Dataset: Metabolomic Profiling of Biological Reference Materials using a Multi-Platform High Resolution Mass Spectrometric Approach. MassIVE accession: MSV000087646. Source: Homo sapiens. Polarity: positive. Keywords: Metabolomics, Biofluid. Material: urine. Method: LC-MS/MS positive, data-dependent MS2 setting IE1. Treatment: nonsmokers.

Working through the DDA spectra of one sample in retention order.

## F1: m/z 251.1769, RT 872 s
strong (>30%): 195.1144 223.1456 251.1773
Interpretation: Likely formula C12H27O3P ([M+H]+, ion C12H28O3P+). Likely class: Organic phosphonic acids and derivatives.
Annotated peaks: m/z 251.1773 precursor | m/z 223.1456 C10H24O3P+ loss of C2H4 | m/z 195.1144 C8H20O3P+ loss of C4H8
Ranked candidates for C12H27O3P [M+H]+: 1-diethoxyphosphoryloctane, CCCCCCCCP(=O)(OCC)OCC 0.48 | other 0.52

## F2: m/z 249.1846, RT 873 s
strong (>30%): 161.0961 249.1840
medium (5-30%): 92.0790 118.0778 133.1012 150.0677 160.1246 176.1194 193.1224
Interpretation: The ion is C16H25O2+.
Annotated peaks: m/z 249.1840 precursor | m/z 193.1224 C12H17O2+ loss of C4H8 | m/z 176.1194 C12H16O+• | m/z 161.0961 C11H13O+ loss of C5H12O | m/z 160.1246 C12H16+• | m/z 150.0677 C9H10O2+• | m/z 133.1012 C10H13+ loss of C6H12O2

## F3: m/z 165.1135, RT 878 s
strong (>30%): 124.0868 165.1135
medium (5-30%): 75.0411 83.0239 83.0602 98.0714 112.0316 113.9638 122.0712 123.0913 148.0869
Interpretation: The ion is C8H13N4+.
Annotated peaks: m/z 165.1135 precursor | m/z 148.0869 C8H10N3+ loss of NH3 | m/z 124.0868 C6H10N3+ loss of C2H3N | m/z 123.0913 C7H11N2+ loss of CH2N2 | m/z 122.0712 C6H8N3+ loss of C2H5N | m/z 98.0714 C4H8N3+ loss of C4H5N | m/z 83.0602 C4H7N2+ loss of C4H6N2

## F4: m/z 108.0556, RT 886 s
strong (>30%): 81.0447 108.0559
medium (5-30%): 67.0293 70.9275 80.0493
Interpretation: The ion is C5H6N3+.
Annotated peaks: m/z 108.0559 precursor | m/z 81.0447 C4H5N2+ loss of HCN | m/z 67.0293 C3H3N2+ loss of C2H3N

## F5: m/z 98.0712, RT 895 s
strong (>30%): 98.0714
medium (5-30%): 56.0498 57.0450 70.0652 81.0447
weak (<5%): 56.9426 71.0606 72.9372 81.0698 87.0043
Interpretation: Unknown.

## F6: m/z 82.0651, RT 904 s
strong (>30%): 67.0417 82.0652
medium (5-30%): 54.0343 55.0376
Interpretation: Likely formula C5H7N ([M+H]+, ion C5H8N+).
Annotated peaks: m/z 82.0652 precursor | m/z 54.0343 C3H4N+ loss of C2H4

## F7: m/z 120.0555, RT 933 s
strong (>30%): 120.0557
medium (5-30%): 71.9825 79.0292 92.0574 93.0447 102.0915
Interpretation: The ion is C6H6N3+.
Annotated peaks: m/z 120.0557 precursor | m/z 93.0447 C5H5N2+ loss of HCN | m/z 79.0292 C4H3N2+ loss of C2H3N

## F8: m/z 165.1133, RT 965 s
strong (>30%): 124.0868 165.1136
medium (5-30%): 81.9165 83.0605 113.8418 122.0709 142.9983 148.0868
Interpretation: The ion is C8H13N4+.
Annotated peaks: m/z 165.1136 precursor | m/z 148.0868 C8H10N3+ loss of NH3 | m/z 124.0868 C6H10N3+ loss of C2H3N | m/z 122.0709 C6H8N3+ loss of C2H5N | m/z 83.0605 C4H7N2+ loss of C4H6N2

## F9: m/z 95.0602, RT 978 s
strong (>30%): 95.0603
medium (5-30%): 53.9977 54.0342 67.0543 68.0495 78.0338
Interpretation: No confident match or formula.

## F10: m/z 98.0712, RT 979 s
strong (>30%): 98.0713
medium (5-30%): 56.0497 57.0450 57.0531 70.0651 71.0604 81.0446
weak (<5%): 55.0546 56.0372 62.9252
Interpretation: Unassigned.

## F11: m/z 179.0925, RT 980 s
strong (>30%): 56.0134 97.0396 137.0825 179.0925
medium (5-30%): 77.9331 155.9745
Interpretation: Likely formula C8H10N4O ([M+H]+, ion C8H11N4O+).
Annotated peaks: m/z 179.0925 precursor | m/z 137.0825 C6H9N4+ loss of C2H2O | m/z 97.0396 C4H5N2O+ loss of C4H6N2 | m/z 56.0134 C2H2NO+ loss of C6H9N3

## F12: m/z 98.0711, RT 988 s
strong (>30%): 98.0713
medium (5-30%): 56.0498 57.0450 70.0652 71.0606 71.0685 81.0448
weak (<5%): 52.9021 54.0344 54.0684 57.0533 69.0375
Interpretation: Unknown.

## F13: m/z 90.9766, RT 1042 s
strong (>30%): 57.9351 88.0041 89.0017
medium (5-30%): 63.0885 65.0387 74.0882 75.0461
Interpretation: Not annotated.

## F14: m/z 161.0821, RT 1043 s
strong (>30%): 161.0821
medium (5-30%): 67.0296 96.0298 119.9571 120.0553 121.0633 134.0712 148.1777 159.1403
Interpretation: The ion is C8H9N4+.
Annotated peaks: m/z 161.0821 precursor | m/z 134.0712 C7H8N3+ loss of HCN | m/z 121.0633 C6H7N3+• | m/z 120.0553 C6H6N3+ loss of C2H3N | m/z 67.0296 C3H3N2+ loss of C5H6N2
